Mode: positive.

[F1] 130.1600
80.046	55
82.062	49
84.079	43
84.958	253
85.942	43
86.095	351	C5H12N+
88.111	999	C5H14N+
88.952	73
89.113	59
90.906	43
105.040	49
128.039	69
130.159	646	precursor
Call: Composition C8H20N+; not identified further. Likely class: Organonitrogen compounds. Retention time: 115 s.

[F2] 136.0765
79.054	46	C6H7+
91.053	999	C7H7+
92.057	114
107.049	440	C7H7O+
117.058	66
118.066	86	C8H8N+
119.048	79	C8H7O+
134.061	52
Call: Composition C8H10NO+; not identified further. Retention time: 184 s.

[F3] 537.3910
84.079	595	C5H10N+
85.063	34
85.081	31
129.103	616	C6H13N2O+
130.088	591	C6H12NO2+
131.089	29
147.114	673	C6H15N2O2+
148.118	34
159.118	39	C12H15+
161.132	31	C12H17+
211.148	36
241.159	30	C17H21O+
319.244	56
337.254	116	C19H33N2O3+
338.254	27	C16H36NO6+
355.268	67
483.359	120	C30H47N2O3+
484.358	66
501.371	607	C30H49N2O4+
502.374	193
503.370	28
519.382	582	C30H51N2O5+
520.384	266
521.383	47
537.389	999	precursor
Call: Ion C30H53N2O6+, likely [M+H]+ of C30H52N2O6; structure open. Likely class: Steroids and steroid derivatives. Retention time: 208 s.

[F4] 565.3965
85.062	10
112.084	11
115.088	16	C5H11N2O+
116.071	55	C5H10NO2+
158.093	125	C6H12N3O2+
159.094	11
159.116	8	C12H15+
161.135	9	C12H17+
175.123	83	C11H15N2+
176.132	7
177.135	8	C6H17N4O2+
178.065	11	C13H8N+
199.149	13	C15H19+
231.174	7
308.231	8
337.259	9
355.278	7	C23H35N2O+
425.349	7	C23H45N4O3+
487.356	6
488.346	35	C28H46N3O4+
489.335	7	C28H45N2O5+
490.350	12	C29H48NO5+
530.359	32	C30H48N3O5+
531.366	28
532.373	6
547.374	9
563.388	18
565.397	999	precursor
Call: Composition C30H53N4O6+; not identified further. Retention time: 208 s.

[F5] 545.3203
110.071	34
155.045	257
156.045	12	C10H6NO+
156.081	29
158.120	13	C8H16NO2+
159.119	11	C12H15+
412.284	22
413.271	52
414.275	12
430.293	49
431.286	20
456.310	37
464.274	15
499.803	12
527.313	28	C28H44N2NaO6+
528.295	148	C28H43NNaO7+
529.296	32
545.321	999	precursor
Call: Ion C28H46N2NaO7+, likely [M+Na]+ of C28H46N2O7; structure open. Likely class: Steroids and steroid derivatives. Retention time: 231 s.

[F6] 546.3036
116.034	8
134.043	25
156.028	106
156.081	10
161.136	8
177.126	6
209.140	6	C9H21O5+
213.163	11
219.169	6
232.054	9
299.795	7
337.256	6	C24H33O+
362.079	7
413.271	133
414.271	41
430.289	15
431.282	33
432.280	13	C25H38NO5+
434.222	7
447.243	12
454.296	7
456.312	15
482.252	7
500.268	18	C26H39NNaO7+
528.297	41	C28H43NNaO7+
529.295	19
544.258	26
546.305	999	precursor
Call: [M+Na]+ of C28H45NO8. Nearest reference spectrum Asp-CA, CC(CCC(=O)NC(CC(=O)O)C(=O)O)C1CCC2C3C(O)CC4CC(O)CCC4(C)C3CC(O)C12C; the fit is partial, so an isomer is as likely. Alternative with the same formula: Asp-bMCA (CC(CCC(=O)NC(CC(=O)O)C(=O)O)C1CCC2C3C(O)C(O)C4CC(O)CCC4(C)C3CCC12C). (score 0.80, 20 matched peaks). Retention time: 244 s.

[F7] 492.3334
88.045	56
102.055	314	C4H8NO2+
120.066	999	C4H10NO3+
121.067	73
133.103	77	C10H13+
143.085	56	C11H11+
155.088	96	C12H11+
157.102	89	C12H13+
159.119	116	C12H15+
163.148	50	C12H19+
175.114	56	C12H15O+
201.163	53	C15H21+
209.135	56	C16H17+
211.152	63	C16H19+
227.146	90	C16H19O+
229.160	72	C16H21O+
239.187	58
245.157	52	C16H21O2+
253.197	104	C19H25+
270.209	76	C15H28NO3+
304.120	79
309.260	91	C23H33+
319.243	65
337.252	215
338.254	58
355.264	130	C24H35O2+
456.314	88	C28H42NO4+
474.317	100
Call: Composition C28H46NO6+; not identified further. Likely class: Steroids and steroid derivatives. Retention time: 249 s.
Chance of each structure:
7-oxothreoninolithocholic acid, CC(O)C(NC(=O)CCC(C)C1CCC2C3C(=O)CC4CC(O)CCC4(C)C3CCC12C)C(=O)O as [M+H]+, p=0.29
Thr-bMCA, CC(O)C(NC(=O)CCC(C)C1CCC2C3C(O)C(O)C4CC(O)CCC4(C)C3CCC12C)C(=O)O as [M+H-H2O]+ (in silico), p=0.07
something else, p=0.64

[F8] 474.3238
95.061	108
95.088	111	C7H11+
102.050	141
110.068	97
120.066	999	C4H10NO3+
121.100	108	C9H13+
131.087	132	C10H11+
145.103	180	C11H13+
147.114	113
149.137	154
159.120	119
173.090	108
175.110	119
175.149	251	C13H19+
177.129	141	C12H17O+
178.136	93
183.111	141
189.126	93
200.067	175
202.113	100
213.164	277	C16H21+
223.148	93	C17H19+
243.174	139	C17H23O+
263.175	97
319.246	115	C17H35O5+
320.247	91	C16H34NO5+
337.250	234
338.259	124
Call: Ion C28H44NO5+, likely [M+H]+ of C28H43NO5; structure open. Likely class: Steroids and steroid derivatives. Retention time: 250 s.

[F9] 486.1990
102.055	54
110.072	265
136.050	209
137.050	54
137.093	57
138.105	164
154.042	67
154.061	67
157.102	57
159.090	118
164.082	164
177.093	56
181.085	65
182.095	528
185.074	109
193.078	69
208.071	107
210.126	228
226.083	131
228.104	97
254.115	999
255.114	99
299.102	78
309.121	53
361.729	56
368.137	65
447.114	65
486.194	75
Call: Not annotated. Retention time: 252 s.

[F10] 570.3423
139.039	84	C7H7O3+
152.073	456	C8H10NO2+
153.076	84
163.115	47
181.050	278	C9H9O4+
198.079	999	C9H12NO4+
199.082	79
211.155	78
320.245	42	C16H34NO5+
337.252	95	C24H33O+
338.254	41
355.271	56
552.330	62	C33H46NO6+
Call: Composition C33H48NO7+; not identified further. Likely class: Steroids and steroid derivatives. Retention time: 262 s.

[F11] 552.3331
84.081	103	C5H10N+
129.103	74
135.046	84	C8H7O2+
139.039	100	C7H7O3+
149.142	71
152.071	999	C8H10NO2+
161.094	79
173.107	71
173.129	74
181.051	647	C9H9O4+
185.135	137	C14H17+
187.150	100	C14H19+
198.078	912	C9H12NO4+
210.111	74
225.066	100
225.179	74
227.150	97
251.181	82	C19H23+
253.192	84
277.197	92	C21H25+
319.245	84	C24H31+
323.159	74
329.300	76
332.054	74
337.257	334
430.062	100
490.111	89
549.225	79
Call: Composition C33H46NO6+; not identified further. Likely class: Steroids and steroid derivatives. Retention time: 263 s.

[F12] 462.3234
90.054	999	C3H8NO2+
95.083	148
109.100	273	C8H13+
133.103	152	C10H13+
135.119	165	C10H15+
147.116	277	C11H15+
157.104	214	C12H13+
159.117	390	C12H15+
161.134	363	C12H17+
173.134	317	C13H17+
175.148	209	C13H19+
187.152	194
199.150	303	C15H19+
209.132	144	C16H17+
211.149	263	C16H19+
215.183	231
223.151	237	C17H19+
229.161	176	C16H21O+
295.245	157	C22H31+
309.260	268	C23H33+
319.245	525	C24H31+
320.247	196
337.254	945	C24H33O+
338.256	353
355.265	561	C24H35O2+
356.271	217
426.299	285	C27H40NO3+
444.311	488	C27H42NO4+
Call: Ion C27H44NO5+, likely [M+H]+ of C27H43NO5; structure open. Likely class: Steroids and steroid derivatives. Retention time: 265 s.

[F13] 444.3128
90.054	939	C3H8NO2+
91.054	154	C7H7+
107.084	290
131.086	232	C10H11+
133.103	244	C10H13+
135.115	189
145.104	207
147.118	457	C11H15+
157.101	249	C12H13+
159.117	225	C12H15+
161.134	263	C12H17+
172.097	268	C8H14NO3+
173.133	394	C13H17+
175.111	209	C12H15O+
177.128	412	C12H17O+
189.128	142	C13H17O+
197.134	142	C15H17+
199.153	282
225.164	308	C17H21+
241.162	159	C17H21O+
307.242	197	C23H31+
319.242	615	C24H31+
320.249	151
337.254	999	C24H33O+
338.259	166
355.263	376	C24H35O2+
426.296	202
444.312	234	precursor
Call: Composition C27H42NO4+; not identified further. Likely class: Steroids and steroid derivatives. Retention time: 265 s.

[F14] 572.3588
119.042	68
123.045	85	C7H7O2+
133.106	73
135.120	77
136.076	745	C8H10NO+
137.083	95
149.133	83	C11H17+
159.120	155
165.056	787	C9H9O3+
182.083	999	C9H12NO3+
183.084	186
211.153	64
221.119	71	C13H17O3+
227.143	81	C16H19O+
252.210	72
337.254	122	C24H33O+
355.266	167	C24H35O2+
394.147	69
445.202	108
491.333	68	C29H47O6+
505.321	272	C29H45O7+
506.323	86
509.349	67
518.319	65	C29H44NO7+
519.327	96
536.332	91
537.343	101
569.141	90
Call: Ion C33H50NO7+, likely [M+H]+ of C33H49NO7; structure open. Likely class: Steroids and steroid derivatives. Retention time: 271 s.

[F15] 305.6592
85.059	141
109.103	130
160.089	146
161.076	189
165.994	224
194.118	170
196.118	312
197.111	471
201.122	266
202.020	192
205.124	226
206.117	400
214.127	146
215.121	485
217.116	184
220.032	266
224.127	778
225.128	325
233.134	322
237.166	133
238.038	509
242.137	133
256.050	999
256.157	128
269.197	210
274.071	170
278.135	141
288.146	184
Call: Not annotated. Retention time: 276 s.

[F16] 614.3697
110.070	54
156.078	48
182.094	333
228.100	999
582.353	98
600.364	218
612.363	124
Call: No confident match or formula. Retention time: 279 s.

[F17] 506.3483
116.071	999	C5H10NO2+
161.135	65	C12H17+
199.151	42	C15H19+
319.244	43
337.253	124
452.317	91	C29H42NO3+
453.319	56	C26H45O6+
470.328	179	C29H44NO4+
471.327	57
488.344	65	C29H46NO5+
506.353	104	precursor
Call: Putatively Pro-gMCA (C29H47NO6, [M+H]+): C(C)(CCC(=O)N1CCCC1C(=O)O)C1CCC2C3C(O)C(O)C4CC(O)CCC4(C)C3CCC12C. Retention time: 284 s.

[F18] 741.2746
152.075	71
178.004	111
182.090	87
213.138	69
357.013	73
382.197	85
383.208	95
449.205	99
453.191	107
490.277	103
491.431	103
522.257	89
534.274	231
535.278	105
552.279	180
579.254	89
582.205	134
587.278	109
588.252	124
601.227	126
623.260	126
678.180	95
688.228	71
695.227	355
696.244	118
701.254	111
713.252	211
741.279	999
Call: Not annotated. Retention time: 284 s.

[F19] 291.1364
130.065	169	C9H8N+
132.081	540	C9H10N+
133.085	105
142.067	93	C10H8N+
143.072	96	C7H11O3+
144.081	51	C10H10N+
157.079	52
158.064	44
158.087	270
159.093	999	C10H11N2+
160.076	545	C10H10NO+
160.101	51
167.061	92
170.062	135	C11H8NO+
170.096	48	C12H12N+
185.073	909	C11H9N2O+
186.075	161
187.125	44	C12H15N2+
190.036	62
202.088	235	C12H12NO2+
203.085	172
208.049	41
231.115	944	C13H15N2O2+
232.120	131
Call: Ion C15H19N2O4+, likely [M+H]+ of C15H18N2O4; structure open. Retention time: 285 s.
Chance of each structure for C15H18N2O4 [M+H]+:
3-hydroxybutyroyl tryptophan, CC(O)CC(=O)NC(Cc1c[nH]c2ccccc12)C(=O)O (in silico), p=0.11
2-(butanoylamino)-3-(5-hydroxy-1H-indol-3-yl)propanoic acid, CCCC(=O)NC(Cc1c[nH]c2ccc(O)cc12)C(=O)O, p=0.04
something else, p=0.85

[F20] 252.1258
93.068	71
103.054	333	C8H7+
105.070	97	C8H9+
119.073	272	C5H11O3+
120.081	999	C8H10N+
121.085	61
131.087	127	C10H11+
146.062	478	C9H8NO+
148.113	423	C10H14N+
164.069	87
192.105	279	C11H14NO2+
193.108	113
Call: Ion C13H18NO4+, likely [M+H]+ of C13H17NO4; structure open. Likely class: Carboxylic acids and derivatives. Retention time: 287 s.
Chance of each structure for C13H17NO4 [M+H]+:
3-hydroxybutyroyl phenylalanine, CC(O)CC(=O)NC(Cc1ccccc1)C(=O)O (in silico), p=0.10
something else, p=0.90

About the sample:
Mass spectrometer: maXis
Study design: Synthetic mixtures of conjugated bile acids were made by coupling bile acids with amino acids and analysed by LC-MS/MS to build reference spectra. These standards support reverse metabolomics searches of public data. There are no biological groups to compare.
Sample: run type: standard; method: maXis Q-ToF LC-MS/MS; material: synthetic conjugated bile acid mixture (bile acids CA, CDCA, DCA, HDCA, UDCA, muricholic acids with amino acids)
Study: Synthetic Conjugated Bile Acid Mixtures qtof
